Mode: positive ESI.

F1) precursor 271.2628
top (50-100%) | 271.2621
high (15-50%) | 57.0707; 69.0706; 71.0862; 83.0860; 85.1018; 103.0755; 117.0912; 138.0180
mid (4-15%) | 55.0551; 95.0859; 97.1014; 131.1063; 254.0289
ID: C17H35O2+; most likely C17H34O2 as [M+H]+. No structure assigned. Class: Fatty Acyls. (p = 0.98). Elutes at 3.3 min.
Possible structures for C17H34O2 [M+H]+ (probability): Methyl hexadecanoate, CCCCCCCCCCCCCCCC(=O)OC 38%; none of these 62%
Peak formulas, by exact mass: m/z 271.2621 precursor; m/z 131.1063 C7H15O2+; m/z 117.0912 C6H13O2+; m/z 103.0755 C5H11O2+; m/z 97.1014 C7H13+; m/z 95.0859 C7H11+; m/z 85.1018 C6H13+; m/z 83.0860 C6H11+; m/z 71.0862 C5H11+; m/z 69.0706 C5H9+; m/z 57.0707 C4H9+; m/z 55.0551 C4H7+

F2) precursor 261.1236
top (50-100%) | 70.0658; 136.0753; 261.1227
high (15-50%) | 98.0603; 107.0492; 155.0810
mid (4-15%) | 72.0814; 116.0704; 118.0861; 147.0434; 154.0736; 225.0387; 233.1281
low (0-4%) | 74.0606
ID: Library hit: cyclo(tyrosyl-prolyl); C14H16N2O3; [M+H]+; O=C1C(Cc2ccc(O)cc2)N=C(O)C2CCCN12. Compound class: Organic acids and derivatives > Carboxylic acids and derivatives. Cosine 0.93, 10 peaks. Elutes at 3.6 min.
Peak formulas, by exact mass: m/z 261.1227 precursor; m/z 233.1281 C13H17N2O2+ (CO lost); m/z 155.0810 C7H11N2O2+ from *C1N=C(O)C2CCCN2C1=O; m/z 147.0434 C9H7O2+; m/z 136.0753 C8H10NO+ tyrosine immonium; m/z 107.0492 C7H7O+ hydroxybenzyl; m/z 98.0603 C5H8NO+; m/z 70.0658 C4H8N+ pyrrolinium (proline/pyrrolidine immonium)

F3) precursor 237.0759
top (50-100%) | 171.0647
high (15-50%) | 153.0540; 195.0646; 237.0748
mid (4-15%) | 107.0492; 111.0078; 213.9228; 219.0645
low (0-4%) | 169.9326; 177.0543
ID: C12H13O5+; most likely C12H12O5 as [M+H]+. No structure assigned. (p = 0.74). Elutes at 4.0 min.
Peak formulas, by exact mass: m/z 237.0748 precursor; m/z 219.0645 C12H11O4+ (H2O lost); m/z 195.0646 C10H11O4+ (C2H2O lost); m/z 171.0647 C8H11O4+ (C4H2O lost); m/z 153.0540 C8H9O3+ (C4H4O2 lost); m/z 111.0078 C5H3O3+; m/z 107.0492 C7H7O+

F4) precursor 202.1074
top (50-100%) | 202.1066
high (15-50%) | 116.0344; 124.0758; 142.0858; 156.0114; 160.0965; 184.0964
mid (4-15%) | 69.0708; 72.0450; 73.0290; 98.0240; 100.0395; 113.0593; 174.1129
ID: Composition C9H16NO4+; not identified further. (p = 1.00). Elutes at 4.5 min.
Peak formulas, by exact mass: m/z 202.1066 precursor; m/z 184.0964 C9H14NO3+ (H2O lost); m/z 174.1129 C8H16NO3+ (CO lost); m/z 160.0965 C7H14NO3+ (C2H2O lost); m/z 142.0858 C7H12NO2+ (C2H4O2 lost); m/z 124.0758 C7H10NO+ (C2H6O3 lost); m/z 116.0344 C4H6NO3+ (C5H10O lost); m/z 113.0593 C6H9O2+ (C3H7NO2 lost); m/z 100.0395 C4H6NO2+; m/z 98.0240 C4H4NO2+; m/z 73.0290 C3H5O2+; m/z 72.0450 C3H6NO+

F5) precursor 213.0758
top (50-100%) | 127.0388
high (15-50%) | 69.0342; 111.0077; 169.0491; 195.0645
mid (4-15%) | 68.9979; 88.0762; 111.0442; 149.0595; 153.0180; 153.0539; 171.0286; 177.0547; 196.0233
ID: C10H13O5+; most likely C10H12O5 as [M+H]+. No structure assigned. (p = 0.99). Elutes at 5.0 min.
Possible structures for C10H12O5 [M+H]+ (probability): CC(O)CC(=O)Cc1cc(O)cc(=O)o1 (in silico) 14%; none of these 86%
Peak formulas, by exact mass: m/z 195.0645 C10H11O4+ (H2O lost); m/z 177.0547 C10H9O3+ (2 H2O lost); m/z 171.0286 C7H7O5+ (C3H6 lost); m/z 169.0491 C8H9O4+ (C2H4O lost); m/z 153.0539 C8H9O3+ (C2H4O2 lost); m/z 153.0180 C7H5O4+ (C3H8O lost); m/z 149.0595 C9H9O2+ (CH2O2 + H2O lost); m/z 127.0388 C6H7O3+ (C4H6O2 lost); m/z 111.0442 C6H7O2+; m/z 111.0077 C5H3O3+; m/z 69.0342 C4H5O+; m/z 68.9979 C3HO2+

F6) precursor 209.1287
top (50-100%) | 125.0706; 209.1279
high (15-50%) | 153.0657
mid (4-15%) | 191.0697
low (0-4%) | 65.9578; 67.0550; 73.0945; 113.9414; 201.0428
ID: Composition C11H17N2O2+; not identified further. (p = 0.98). Elutes at 5.0 min.
Peak formulas, by exact mass: m/z 209.1279 precursor; m/z 153.0657 C7H9N2O2+ (C4H8 lost); m/z 125.0706 C6H9N2O+ (C5H8O lost)

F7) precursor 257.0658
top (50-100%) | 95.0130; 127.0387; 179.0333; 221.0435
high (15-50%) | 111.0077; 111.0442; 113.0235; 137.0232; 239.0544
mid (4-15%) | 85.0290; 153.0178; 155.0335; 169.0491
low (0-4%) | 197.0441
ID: Composition C11H13O7+; not identified further. (p = 0.99). Elutes at 5.1 min.
Peak formulas, by exact mass: m/z 239.0544 C11H11O6+ (H2O lost); m/z 221.0435 C11H9O5+ (2 H2O lost); m/z 179.0333 C9H7O4+ (C2H6O3 lost); m/z 169.0491 C8H9O4+ (C3H4O3 lost); m/z 155.0335 C7H7O4+; m/z 153.0178 C7H5O4+; m/z 137.0232 C7H5O3+; m/z 127.0387 C6H7O3+; m/z 113.0235 C5H5O3+; m/z 111.0442 C6H7O2+; m/z 111.0077 C5H3O3+; m/z 95.0130 C5H3O2+; m/z 85.0290 C4H5O2+

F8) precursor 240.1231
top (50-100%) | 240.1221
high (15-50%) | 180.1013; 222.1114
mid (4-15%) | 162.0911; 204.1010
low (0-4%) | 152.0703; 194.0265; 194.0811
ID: C12H18NO4+; most likely C12H17NO4 as [M+H]+. No structure assigned. (p = 0.96). Elutes at 5.3 min.
Peak formulas, by exact mass: m/z 240.1221 precursor; m/z 222.1114 C12H16NO3+ (H2O lost); m/z 204.1010 C12H14NO2+ (2 H2O lost); m/z 194.0811 C10H12NO3+ (C2H6O lost); m/z 180.1013 C10H14NO2+ (C2H4O2 lost); m/z 162.0911 C10H12NO+ (C2H6O3 lost); m/z 152.0703 C8H10NO2+ (C4H8O2 lost)

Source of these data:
Organism: Streptomyces coelicolor
Acquired on: Diones UltiMate 3000
Study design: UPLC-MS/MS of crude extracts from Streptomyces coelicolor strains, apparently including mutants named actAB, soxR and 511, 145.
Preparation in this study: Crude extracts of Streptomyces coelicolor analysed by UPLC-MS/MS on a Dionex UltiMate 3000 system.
Title: Streptomyces data August 2019
